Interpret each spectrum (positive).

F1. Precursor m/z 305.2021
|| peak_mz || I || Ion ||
|| 103.0548 || 4 || C8H7+ ||
|| 104.0588 || 2 ||  ||
|| 105.0702 || 28 || C8H9+ ||
|| 106.0724 || 4 ||  ||
|| 109.0629 || 1 ||  ||
|| 109.1005 || 5 || C8H13+ ||
|| 110.0827 || 3 ||  ||
|| 123.0789 || 1 ||  ||
|| 133.1012 || 1 || C10H13+ ||
|| 176.1277 || 1 ||  ||
|| 189.1229 || 2 ||  ||
|| 190.1624 || 1 ||  ||
|| 201.1380 || 8 || C13H17N2+ ||
|| 233.1250 || 1 ||  ||
|| 288.2325 || 1 ||  ||
|| 289.1797 || 2 ||  ||
|| 303.2454 || 5 ||  ||
|| 305.2017 || 100 || precursor ||
-> Ion C21H25N2+, likely [M+H]+ of C21H24N2; structure open. Estimated probability 0.90. Observed at 184 s.

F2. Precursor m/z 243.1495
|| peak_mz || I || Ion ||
|| 103.0534 || 5 || C8H7+ ||
|| 105.0699 || 78 || C8H9+ ||
|| 106.0721 || 7 ||  ||
|| 122.0962 || 27 || C8H12N+ ||
|| 123.0991 || 3 ||  ||
|| 162.9760 || 3 ||  ||
|| 163.1325 || 4 ||  ||
|| 164.1076 || 100 || C10H14NO+ (loss of C5H5N) ||
|| 165.1100 || 10 ||  ||
|| 181.0289 || 4 ||  ||
|| 241.1343 || 4 ||  ||
|| 243.1508 || 5 || precursor ||
-> Ion C15H19N2O+, likely [M+H]+ of C15H18N2O; structure open. Estimated probability 0.81. Observed at 171 s.

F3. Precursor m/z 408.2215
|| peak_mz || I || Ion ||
|| 152.0540 || 37 ||  ||
|| 154.0680 || 12 || C8H12NS+ ||
|| 168.0470 || 12 || C8H10NOS+ ||
|| 182.0636 || 16 || C9H12NOS+ ||
|| 190.0691 || 11 || C11H12NS+ ||
|| 194.0628 || 28 || C10H12NOS+ ||
|| 208.0795 || 30 || C11H14NOS+ ||
|| 209.0828 || 10 ||  ||
|| 216.0831 || 10 || C13H14NS+ ||
|| 236.0733 || 11 || C12H14NO2S+ ||
|| 268.1005 || 19 || C13H18NO3S+ ||
|| 322.1617 || 14 || C21H24NS+ (loss of CH10O4) ||
|| 340.1729 || 44 || C21H26NOS+ (loss of CH8O3) ||
|| 358.1844 || 45 || C21H28NO2S+ (loss of CH6O2) ||
|| 372.1996 || 28 || C22H30NO2S+ (loss of 2 H2O) ||
|| 390.2111 || 100 || C22H32NO3S+ (loss of H2O) ||
|| 391.2135 || 28 ||  ||
|| 408.2208 || 64 || precursor ||
-> The ion is C22H34NO4S+. Estimated probability 0.91. Observed at 200 s.

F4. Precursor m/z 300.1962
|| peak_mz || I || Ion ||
|| 105.0707 || 17 || C8H9+ ||
|| 133.1017 || 6 || C10H13+ ||
|| 135.1161 || 3 || C10H15+ ||
|| 144.0809 || 4 || C10H10N+ ||
|| 149.0927 || 2 ||  ||
|| 161.0965 || 5 || C11H13O+ ||
|| 162.1030 || 2 || C11H14O+• ||
|| 163.0750 || 2 || C10H11O2+ ||
|| 165.0898 || 3 || C10H13O2+ ||
|| 178.1224 || 5 || C11H16NO+ ||
|| 190.1253 || 4 ||  ||
|| 241.1454 || 3 || C16H19NO+• ||
|| 254.1940 || 2 ||  ||
|| 267.1582 || 3 ||  ||
|| 282.1843 || 19 || C19H24NO+ (loss of H2O) ||
|| 283.1875 || 5 ||  ||
|| 285.1483 || 3 ||  ||
|| 300.1967 || 100 || precursor ||
-> Ion C19H26NO2+, likely [M+H]+ of C19H25NO2; structure open. Estimated probability 0.90. Observed at 170 s.
Chance of each structure for C19H25NO2 [M+H]+: 0.10 nylidrin, CC(CCc1ccccc1)NC(C)C(O)c1ccc(O)cc1 | 0.10 CC1(C)C(=O)C(C#N)=CC2(C)C3=CCCC(O)C3(C)CCC12 | 0.05 Cliropamine, Cc1ccc(C(O)C(C)NCCCc2ccccc2)cc1O | 0.75 none of these

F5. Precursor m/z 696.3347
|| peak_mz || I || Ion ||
|| 111.0807 || 27 || C7H11O+ ||
|| 128.1061 || 9 || C7H14NO+ ||
|| 142.0845 || 8 || C5H11F3N+ ||
|| 161.0568 || 6 || C8H8F3+ ||
|| 170.0815 || 7 ||  ||
|| 204.0678 || 14 ||  ||
|| 222.0762 || 12 ||  ||
|| 302.1594 || 12 ||  ||
|| 359.1611 || 18 ||  ||
|| 360.1609 || 6 ||  ||
|| 377.1706 || 63 ||  ||
|| 378.1729 || 9 ||  ||
|| 660.3118 || 74 || C40H45F3NO2S+ (loss of 2 H2O) ||
|| 661.3158 || 18 ||  ||
|| 662.3221 || 9 ||  ||
|| 678.3231 || 100 || C40H47F3NO3S+ (loss of H2O) ||
|| 679.3263 || 36 ||  ||
|| 680.3276 || 12 ||  ||
-> Formula C40H48F3NO4S ([M+H]+), rings plus double bonds: 16. No structure assigned. Observed at 189 s.

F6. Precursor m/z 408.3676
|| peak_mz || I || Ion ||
|| 133.0849 || 14 ||  ||
|| 151.0962 || 4 || C6H15O4+ ||
|| 177.1103 || 10 ||  ||
|| 195.1227 || 100 || C8H19O5+ ||
|| 196.1280 || 10 ||  ||
|| 391.3392 || 14 || C22H47O5+ (loss of NH3) ||
|| 392.3404 || 4 ||  ||
-> Ion C22H50NO5+, likely [M+NH4]+ of C22H46O5; structure open. Likely class: Organooxygen compounds. Estimated probability 0.95. Observed at 473 s.
Chance of each structure for C22H46O5 [M+NH4]+: 0.50 2-[2-[2-(2-tetradecoxyethoxy)ethoxy]ethoxy]ethanol, CCCCCCCCCCCCCCOCCOCCOCCOCCO | 0.50 none of these

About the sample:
Sample origin: Cyanobacteria
Acquired on: maXis
Study: Cyanobacteria Plate 32 33 34
